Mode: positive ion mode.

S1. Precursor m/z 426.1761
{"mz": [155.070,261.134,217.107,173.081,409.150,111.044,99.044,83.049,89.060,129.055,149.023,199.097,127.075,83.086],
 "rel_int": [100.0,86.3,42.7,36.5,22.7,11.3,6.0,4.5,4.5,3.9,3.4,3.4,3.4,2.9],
 "assignment": ["C8H11O3+","C12H21O6+ (C8H7NO3 lost)","C10H17O5+","C8H13O4+","C20H25O9+ (NH3 lost)","C6H7O2+","C5H7O2+","C5H7O+","C4H9O2+","","","","",""]}
Assignment: C20H28NO9+; most likely C20H24O9 as [M+NH4]+. No structure assigned. Class: Carboxylic acids and derivatives. Elutes at 8.5 min.
Candidates for C20H24O9 [M+NH4]+, with the chance of each: O=C1CCCCC(=O)OCCOC(=O)c2ccccc2C(=O)OCCOCCO1: 42%; O=C1CCCCC(=O)OCCOC(=O)c2cccc(c2)C(=O)OCCOCCO1: 12%; other: 46%

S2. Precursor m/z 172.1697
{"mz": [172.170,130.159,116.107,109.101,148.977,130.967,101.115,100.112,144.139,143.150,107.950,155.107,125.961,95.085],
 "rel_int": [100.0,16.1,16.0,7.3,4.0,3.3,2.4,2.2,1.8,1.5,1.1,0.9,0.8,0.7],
 "assignment": ["C10H22NO+ (precursor)","C8H20N+ (C2H2O lost)","C6H14NO+ (C4H8 lost)","C8H13+ (C2H9NO lost)","","","","C6H14N+ (C4H8O lost)","C8H18NO+ (C2H4 lost)","","","","","C7H11+ (C3H11NO lost)"]}
Assignment: C10H22NO+; most likely C10H21NO as [M+H]+. No structure assigned. Elutes at 8.6 min.
Candidates for C10H21NO [M+H]+, with the chance of each: N,N-Dibutylacetamide, CCCCN(CCCC)C(C)=O: 12%; other: 88%

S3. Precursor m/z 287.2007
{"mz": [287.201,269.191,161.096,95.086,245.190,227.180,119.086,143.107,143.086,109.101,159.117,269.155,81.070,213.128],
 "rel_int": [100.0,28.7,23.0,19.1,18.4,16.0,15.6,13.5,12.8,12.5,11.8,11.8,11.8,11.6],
 "assignment": ["C19H27O2+ (precursor)","C19H25O+ (H2O lost)","C11H13O+ (C8H14O lost)","C7H11+ (C12H16O2 lost)","C17H25O+ (C2H2O lost)","C17H23+ (C2H4O2 lost)","C9H11+ (C10H16O2 lost)","C8H15O2+ (C11H12 lost)","C11H11+ (C8H16O2 lost)","C8H13+ (C11H14O2 lost)","C12H15+ (C7H12O2 lost)","","C6H9+","C15H17O+ (C4H10O lost)"]}
Assignment: The ion is C19H27O2+. Elutes at 8.5 min.

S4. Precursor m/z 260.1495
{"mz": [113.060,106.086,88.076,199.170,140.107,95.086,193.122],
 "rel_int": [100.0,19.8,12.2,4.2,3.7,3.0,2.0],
 "assignment": ["C6H9O2+ (C6H13NO3 lost)","C4H12NO2+ (C8H10O3 lost)","C4H10NO+ (C8H12O4 lost)","","","",""]}
Assignment: The ion is C12H22NO5+. Elutes at 8.5 min.
Candidates for C12H18O5 [M+NH4]+, with the chance of each: C=C(C)C(=O)OCCOCCOC(=O)C(=C)C: 18%; C=C(C)C(=O)OC(C)OC(C)OC(=O)C(=C)C: 9%; other: 73%

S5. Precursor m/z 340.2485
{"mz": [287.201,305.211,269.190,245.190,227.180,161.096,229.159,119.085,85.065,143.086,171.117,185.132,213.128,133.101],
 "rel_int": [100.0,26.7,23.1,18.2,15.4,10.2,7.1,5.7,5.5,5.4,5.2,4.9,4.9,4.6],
 "assignment": ["C19H27O2+ (2 H2O + NH3 lost)","C19H29O3+ (H2O + NH3 lost)","C19H25O+ (H9NO3 lost)","C17H25O+ (C2H9NO3 lost)","C17H23+ (C2H11NO4 lost)","C11H13O+ (C8H21NO3 lost)","C16H21O+ (C3H13NO3 lost)","C9H11+","C5H9O+","C11H11+ (C8H23NO4 lost)","C13H15+ (C6H19NO4 lost)","C14H17+ (C5H17NO4 lost)","","C10H13+"]}
Assignment: The ion is C19H34NO4+. Elutes at 8.5 min.

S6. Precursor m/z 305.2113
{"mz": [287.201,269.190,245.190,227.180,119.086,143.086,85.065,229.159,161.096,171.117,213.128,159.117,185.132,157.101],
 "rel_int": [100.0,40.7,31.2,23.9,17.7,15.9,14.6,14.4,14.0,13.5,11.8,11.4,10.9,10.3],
 "assignment": ["C19H27O2+ (H2O lost)","C19H25O+ (2 H2O lost)","C17H25O+ (C2H4O2 lost)","C17H23+ (C2H6O3 lost)","C9H11+ (C10H18O3 lost)","C11H11+ (C8H18O3 lost)","C5H9O+","C16H21O+ (C3H8O2 lost)","C11H13O+ (C8H16O2 lost)","C13H15+ (C6H14O3 lost)","","C12H15+ (C7H14O3 lost)","C14H17+ (C5H12O3 lost)","C12H13+ (C7H16O3 lost)"]}
Assignment: The ion is C19H29O3+. Elutes at 8.5 min.

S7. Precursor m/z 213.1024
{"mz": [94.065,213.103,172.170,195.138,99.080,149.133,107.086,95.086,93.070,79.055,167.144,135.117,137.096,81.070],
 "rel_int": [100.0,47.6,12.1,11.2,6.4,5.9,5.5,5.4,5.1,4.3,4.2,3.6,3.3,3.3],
 "assignment": ["C6H8N+ from *Nc1ccccc1","C13H13N2O+ (precursor)","","","","","","","C7H9+ (C6H4N2O lost)","C6H7+ from *c1ccccc1","","","",""]}
Assignment: [M+H]+ of C13H12N2O: 1,3-Diphenylurea, O=C(Nc1ccccc1)Nc1ccccc1. Class: Benzene and substituted derivatives. Elutes at 8.5 min.
Candidates for C13H12N2O [M+H]+, with the chance of each: 1,3-Diphenylurea, O=C(Nc1ccccc1)Nc1ccccc1: 99%; other: 1%

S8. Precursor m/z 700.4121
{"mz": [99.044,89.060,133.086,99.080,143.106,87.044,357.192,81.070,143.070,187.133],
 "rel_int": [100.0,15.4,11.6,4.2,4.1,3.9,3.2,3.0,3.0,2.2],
 "assignment": ["C5H7O2+","C4H9O2+","C6H13O3+","C6H11O+","C8H15O2+","","","","",""]}
Assignment: C32H62NO15+; most likely C32H58O15 as [M+NH4]+. No structure assigned. Elutes at 8.6 min.

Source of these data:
Source given for the study: environmental samples
Instrument: Q Exactive
Material: reef water dissolved organic matter
Setting: coral reef
Data set: Moorea2021 Diel PearlJam Recharge
